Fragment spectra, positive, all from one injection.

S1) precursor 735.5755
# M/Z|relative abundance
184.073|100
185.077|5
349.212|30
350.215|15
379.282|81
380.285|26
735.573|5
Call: No confident match or formula. Retention 509 s.

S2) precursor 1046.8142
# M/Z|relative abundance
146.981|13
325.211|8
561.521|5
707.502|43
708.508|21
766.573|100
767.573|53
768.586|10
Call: Not annotated. Retention 518 s.

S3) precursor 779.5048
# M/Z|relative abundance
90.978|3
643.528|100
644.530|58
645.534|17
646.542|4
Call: No confident match or formula. Retention 753 s.

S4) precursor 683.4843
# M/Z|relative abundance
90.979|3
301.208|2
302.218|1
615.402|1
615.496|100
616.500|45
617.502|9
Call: Unassigned. Retention 713 s.

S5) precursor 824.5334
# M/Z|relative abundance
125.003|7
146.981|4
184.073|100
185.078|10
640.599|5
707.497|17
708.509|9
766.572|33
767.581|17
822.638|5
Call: Not annotated. Retention 552 s.

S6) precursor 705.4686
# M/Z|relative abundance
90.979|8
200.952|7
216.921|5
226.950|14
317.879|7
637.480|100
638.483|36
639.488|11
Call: No confident match or formula. Retention 666 s.

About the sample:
Source given for the study: food metagenome
MS platform: maXis
Strain: Empire brand, raised without antibiotics
Material: ground meat
Method: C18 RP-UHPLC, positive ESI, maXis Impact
Extract: ethanol-water (19:1)
Title: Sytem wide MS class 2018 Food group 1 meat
Keywords: meat, food, GFOP
